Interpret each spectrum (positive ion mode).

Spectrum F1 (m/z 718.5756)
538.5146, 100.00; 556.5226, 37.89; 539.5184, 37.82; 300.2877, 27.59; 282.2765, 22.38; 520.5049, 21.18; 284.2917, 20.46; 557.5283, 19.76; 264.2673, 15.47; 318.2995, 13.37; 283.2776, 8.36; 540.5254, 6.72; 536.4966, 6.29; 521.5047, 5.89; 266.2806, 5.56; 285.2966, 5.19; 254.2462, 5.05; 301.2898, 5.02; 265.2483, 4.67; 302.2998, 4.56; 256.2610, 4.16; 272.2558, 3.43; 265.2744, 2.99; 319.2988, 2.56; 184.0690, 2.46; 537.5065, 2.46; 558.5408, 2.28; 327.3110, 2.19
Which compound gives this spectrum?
Ion C40H80NO9+, likely [M+H]+ of C40H79NO9; structure open. Estimated probability 0.94. RT 9.3 min.
Annotated peaks: 254.2462: C16H32NO+; 256.2610: C16H34NO+; 264.2673: C18H34N+; 265.2483: C18H33O+; 266.2806: C18H36N+; 282.2765: C18H36NO+; 284.2917: C18H38NO+; 300.2877: C18H38NO2+; 318.2995: C18H40NO3+; 520.5049: C34H66NO2+; 521.5047: C38H65+; 536.4966: C34H66NO3+; 538.5146: C34H68NO3+; 556.5226: C34H70NO4+; 557.5283: C38H69O2+

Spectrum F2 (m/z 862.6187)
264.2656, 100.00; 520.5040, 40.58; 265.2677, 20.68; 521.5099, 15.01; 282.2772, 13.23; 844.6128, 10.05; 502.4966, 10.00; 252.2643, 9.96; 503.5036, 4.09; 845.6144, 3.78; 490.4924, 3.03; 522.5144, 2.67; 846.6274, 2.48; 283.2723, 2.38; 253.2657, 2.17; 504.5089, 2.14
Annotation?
Hex2Cer 18:1;O2/16:0, C46H87NO13, [M+H]+ (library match). Double-bond positions are not determined. RT 9.3 min.
Annotated peaks: 264.2656: C18H34N+; 282.2772: C18H36NO+; 502.4966: C34H64NO+; 844.6128: C46H86NO12+ (loss of H2O)

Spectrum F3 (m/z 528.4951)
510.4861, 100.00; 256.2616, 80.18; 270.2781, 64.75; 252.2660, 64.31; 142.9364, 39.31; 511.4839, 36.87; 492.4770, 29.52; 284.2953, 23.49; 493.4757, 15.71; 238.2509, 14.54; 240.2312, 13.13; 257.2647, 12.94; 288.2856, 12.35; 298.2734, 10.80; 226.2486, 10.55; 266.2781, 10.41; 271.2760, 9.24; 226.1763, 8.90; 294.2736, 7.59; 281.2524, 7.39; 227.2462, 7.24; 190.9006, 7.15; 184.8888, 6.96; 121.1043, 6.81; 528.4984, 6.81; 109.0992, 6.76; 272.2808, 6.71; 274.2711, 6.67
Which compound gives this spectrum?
Ion C32H66NO4+, likely [M+H]+ of C32H65NO4; structure open. Class: Sphingolipids. Estimated probability 0.94. RT 9.6 min.
Annotated peaks: 109.0992: C8H13+; 238.2509: C16H32N+; 240.2312: C15H30NO+; 252.2660: C17H34N+; 256.2616: C16H34NO+; 270.2781: C17H36NO+; 274.2711: C16H36NO2+; 284.2953: C18H38NO+; 288.2856: C17H38NO2+; 298.2734: C18H36NO2+; 492.4770: C32H62NO2+ (loss of 2 H2O); 510.4861: C32H64NO3+ (loss of H2O); 528.4984: C32H66NO4+ precursor

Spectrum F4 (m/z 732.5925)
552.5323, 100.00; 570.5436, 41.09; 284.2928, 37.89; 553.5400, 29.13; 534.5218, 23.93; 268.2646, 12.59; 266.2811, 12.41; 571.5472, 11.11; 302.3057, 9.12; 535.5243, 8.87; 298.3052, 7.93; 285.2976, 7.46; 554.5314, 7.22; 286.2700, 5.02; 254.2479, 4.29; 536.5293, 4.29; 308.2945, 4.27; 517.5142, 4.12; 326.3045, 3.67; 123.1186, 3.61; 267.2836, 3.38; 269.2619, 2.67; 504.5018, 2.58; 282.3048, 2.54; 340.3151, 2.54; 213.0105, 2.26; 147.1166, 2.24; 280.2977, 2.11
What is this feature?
Ion C41H82NO9+, likely [M+H]+ of C41H81NO9; structure open. Estimated probability 0.96. RT 9.6 min.
Annotated peaks: 254.2479: C16H32NO+; 266.2811: C18H36N+; 268.2646: C17H34NO+; 284.2928: C18H38NO+; 286.2700: C17H36NO2+; 302.3057: C18H40NO2+; 308.2945: C20H38NO+; 534.5218: C35H68NO2+; 552.5323: C35H70NO3+; 554.5314: C38H68NO+; 570.5436: C35H72NO4+

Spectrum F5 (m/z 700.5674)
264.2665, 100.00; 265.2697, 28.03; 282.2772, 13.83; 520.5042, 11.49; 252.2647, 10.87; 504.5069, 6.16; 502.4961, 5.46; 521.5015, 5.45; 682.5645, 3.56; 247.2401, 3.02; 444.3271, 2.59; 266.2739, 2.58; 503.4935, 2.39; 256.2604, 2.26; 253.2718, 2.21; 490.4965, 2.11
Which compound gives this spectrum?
Fragments are those of a hexosylceramide. Mass fits HexCer 18:1;O2/16:0, C40H77NO8, as [M+H]+. Double-bond positions are not determined. RT 9.7 min.
Annotated peaks: 252.2647: C17H34N+; 264.2665: C18H34N+; 282.2772: C18H36NO+; 502.4961: C34H64NO+; 504.5069: C34H66NO+; 520.5042: C34H66NO2+; 521.5015: C38H65+

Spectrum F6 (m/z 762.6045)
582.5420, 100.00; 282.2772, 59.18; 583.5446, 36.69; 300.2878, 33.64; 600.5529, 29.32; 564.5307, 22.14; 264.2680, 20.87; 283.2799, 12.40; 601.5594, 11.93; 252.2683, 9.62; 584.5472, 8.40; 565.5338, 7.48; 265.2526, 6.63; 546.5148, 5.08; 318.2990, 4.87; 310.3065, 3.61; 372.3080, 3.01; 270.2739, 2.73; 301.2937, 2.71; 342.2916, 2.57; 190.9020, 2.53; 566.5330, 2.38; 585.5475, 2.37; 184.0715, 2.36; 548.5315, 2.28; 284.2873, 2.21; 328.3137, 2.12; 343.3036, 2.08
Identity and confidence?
Ion C42H84NO10+, likely [M+H]+ of C42H83NO10; structure open. Estimated probability 0.98. RT 9.7 min.
Annotated peaks: 252.2683: C17H34N+; 264.2680: C18H34N+; 265.2526: C18H33O+; 282.2772: C18H36NO+; 300.2878: C18H38NO2+; 318.2990: C18H40NO3+; 564.5307: C36H70NO3+; 582.5420: C36H72NO4+; 600.5529: C36H74NO5+

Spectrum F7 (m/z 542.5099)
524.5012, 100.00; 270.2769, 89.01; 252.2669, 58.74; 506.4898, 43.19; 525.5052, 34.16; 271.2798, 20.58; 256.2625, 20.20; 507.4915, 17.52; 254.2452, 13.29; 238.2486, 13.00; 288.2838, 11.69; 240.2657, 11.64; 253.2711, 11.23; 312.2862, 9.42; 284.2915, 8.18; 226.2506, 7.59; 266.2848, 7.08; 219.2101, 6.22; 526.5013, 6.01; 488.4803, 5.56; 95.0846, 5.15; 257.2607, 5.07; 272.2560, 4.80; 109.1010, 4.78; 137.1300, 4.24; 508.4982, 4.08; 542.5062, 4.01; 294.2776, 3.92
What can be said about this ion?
Ion C33H68NO4+, likely [M+H]+ of C33H67NO4; structure open. Class: Sphingolipids. Estimated probability 0.99. RT 9.7 min.
Annotated peaks: 95.0846: C7H11+; 109.1010: C8H13+; 137.1300: C10H17+; 219.2101: C16H27+; 226.2506: C15H32N+; 240.2657: C16H34N+; 252.2669: C17H34N+; 254.2452: C16H32NO+; 256.2625: C16H34NO+; 266.2848: C18H36N+; 270.2769: C17H36NO+; 272.2560: C16H34NO2+; 284.2915: C18H38NO+; 312.2862: C19H38NO2+; 488.4803: C33H62NO+ (loss of 3 H2O); 506.4898: C33H64NO2+ (loss of 2 H2O); 524.5012: C33H66NO3+ (loss of H2O); 542.5062: C33H68NO4+ precursor

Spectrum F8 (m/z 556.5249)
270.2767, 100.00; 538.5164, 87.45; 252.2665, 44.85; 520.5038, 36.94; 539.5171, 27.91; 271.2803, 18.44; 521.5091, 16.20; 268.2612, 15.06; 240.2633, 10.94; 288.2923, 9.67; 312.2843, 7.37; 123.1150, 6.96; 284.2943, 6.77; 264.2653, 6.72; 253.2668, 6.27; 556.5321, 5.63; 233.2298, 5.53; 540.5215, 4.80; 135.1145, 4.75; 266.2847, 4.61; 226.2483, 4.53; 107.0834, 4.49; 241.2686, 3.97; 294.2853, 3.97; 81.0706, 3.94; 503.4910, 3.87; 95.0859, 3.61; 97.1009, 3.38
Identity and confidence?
Ion C34H70NO4+, likely [M+H]+ of C34H69NO4; structure open. Estimated probability 0.98. RT 9.9 min.
Annotated peaks: 107.0834: C8H11+; 123.1150: C9H15+; 135.1145: C10H15+; 252.2665: C17H34N+; 264.2653: C18H34N+; 266.2847: C18H36N+; 268.2612: C17H34NO+; 270.2767: C17H36NO+; 284.2943: C18H38NO+; 520.5038: C34H66NO2+ (loss of 2 H2O); 538.5164: C34H68NO3+ (loss of H2O); 556.5321: C34H70NO4+ precursor

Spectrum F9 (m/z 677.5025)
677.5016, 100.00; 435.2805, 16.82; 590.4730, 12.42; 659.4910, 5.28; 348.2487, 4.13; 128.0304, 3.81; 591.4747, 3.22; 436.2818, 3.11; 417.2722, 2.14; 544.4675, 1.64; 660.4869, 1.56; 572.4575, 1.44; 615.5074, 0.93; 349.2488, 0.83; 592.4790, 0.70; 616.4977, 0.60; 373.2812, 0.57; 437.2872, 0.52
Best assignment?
Ion C37H70N2NaO7+, likely [M+Na]+ of C37H70N2O7; structure open. Class: Carboxylic acids and derivatives. Estimated probability 0.99. RT 10.0 min.
Candidates for C37H70N2O7 [M+Na]+, with the chance of each: CC(C)CCCCCCCCCCCC(=O)OC(CCCCCCCCCCCC(C)C)CC(=O)NCC(=O)NC(CO)C(=O)O 48%; NAGlySer 15:0/17:0, CCCCCCCCCCCCCCC(=O)OC(CCCCCCCC)CCCCCCCC(=O)NCC(=O)NC(CO)C(=O)O 7%; CCCC(C)CCCCCCCCCC(CC(=O)NCC(=O)NC(CO)C(=O)O)OC(=O)CCCCCCCCCCCC(C)C 5%; other 40%
Annotated peaks: 128.0304: C3H7NNaO3+; 417.2722: C22H38N2NaO4+; 435.2805: C22H40N2NaO5+; 572.4575: C34H63NNaO4+; 615.5074: C36H68N2NaO4+ (loss of CH2O3); 659.4910: C37H68N2NaO6+ (loss of H2O); 677.5016: C37H70N2NaO7+ precursor

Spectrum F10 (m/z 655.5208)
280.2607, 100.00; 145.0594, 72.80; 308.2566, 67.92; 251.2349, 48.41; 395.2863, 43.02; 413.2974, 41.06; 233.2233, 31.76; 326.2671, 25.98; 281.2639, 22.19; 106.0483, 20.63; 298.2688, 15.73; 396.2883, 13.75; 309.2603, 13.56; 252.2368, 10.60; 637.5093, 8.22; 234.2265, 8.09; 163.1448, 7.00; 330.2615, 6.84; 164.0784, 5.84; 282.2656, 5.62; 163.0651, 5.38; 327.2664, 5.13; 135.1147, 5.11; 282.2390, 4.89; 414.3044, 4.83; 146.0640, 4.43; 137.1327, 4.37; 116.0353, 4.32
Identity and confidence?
Ion C37H71N2O7+, likely [M+H]+ of C37H70N2O7; structure open. Estimated probability 0.99. RT 10.0 min.
Candidates for C37H70N2O7 [M+H]+, with the chance of each: CC(C)CCCCCCCCCCCC(=O)OC(CCCCCCCCCCCC(C)C)CC(=O)NCC(=O)NC(CO)C(=O)O 49%; NAGlySer 15:0/17:0, CCCCCCCCCCCCCCC(=O)OC(CCCCCCCC)CCCCCCCC(=O)NCC(=O)NC(CO)C(=O)O 5%; other 46%
Annotated peaks: 106.0483: C3H8NO3+; 116.0353: C4H6NO3+; 135.1147: C10H15+; 137.1327: C10H17+; 145.0594: C5H9N2O3+; 163.1448: C7H19N2O2+; 251.2349: C17H31O+; 280.2607: C18H34NO+; 282.2390: C17H32NO2+; 308.2566: C19H34NO2+; 326.2671: C19H36NO3+; 330.2615: C18H36NO4+; 395.2863: C22H39N2O4+; 413.2974: C22H41N2O5+; 637.5093: C37H69N2O6+ (loss of H2O)

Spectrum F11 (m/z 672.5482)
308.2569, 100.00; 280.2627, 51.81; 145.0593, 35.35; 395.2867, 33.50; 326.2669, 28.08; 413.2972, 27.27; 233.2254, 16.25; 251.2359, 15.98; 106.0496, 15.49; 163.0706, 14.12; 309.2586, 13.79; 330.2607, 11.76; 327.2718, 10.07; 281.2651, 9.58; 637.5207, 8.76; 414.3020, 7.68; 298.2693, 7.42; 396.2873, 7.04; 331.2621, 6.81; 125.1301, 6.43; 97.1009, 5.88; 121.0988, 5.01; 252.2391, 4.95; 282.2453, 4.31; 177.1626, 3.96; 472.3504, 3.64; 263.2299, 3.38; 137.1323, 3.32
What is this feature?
Best ion formula, uncertain: C37H74N3O7+. Another ion of the same compound would help confirm this. Estimated probability 0.90. RT 10.0 min.
Annotated peaks: 97.1009: C7H13+; 106.0496: C3H8NO3+; 121.0988: C9H13+; 125.1301: C9H17+; 145.0593: C5H9N2O3+; 163.0706: C5H11N2O4+; 233.2254: C17H29+; 251.2359: C17H31O+; 280.2627: C18H34NO+; 298.2693: C18H36NO2+; 308.2569: C19H34NO2+; 326.2669: C19H36NO3+; 330.2607: C18H36NO4+; 331.2621: C22H35O2+; 413.2972: C22H41N2O5+

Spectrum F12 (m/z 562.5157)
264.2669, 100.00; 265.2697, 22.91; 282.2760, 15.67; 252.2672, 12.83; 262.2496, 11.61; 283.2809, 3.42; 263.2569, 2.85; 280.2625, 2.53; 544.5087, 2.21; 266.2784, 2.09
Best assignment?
Level 3: Cer 18:1;O2/18:2 | C36H67NO3 | [M+H]+. Double-bond positions are not determined. RT 10.1 min.
Annotated peaks: 252.2672: C17H34N+; 262.2496: C18H32N+; 264.2669: C18H34N+; 282.2760: C18H36NO+

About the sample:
Organism: Mus musculus
MS platform: impact
Method: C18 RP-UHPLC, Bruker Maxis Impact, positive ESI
Material: caecum tissue
Health: healthy
Extract: methanol-water (1:1)
Study: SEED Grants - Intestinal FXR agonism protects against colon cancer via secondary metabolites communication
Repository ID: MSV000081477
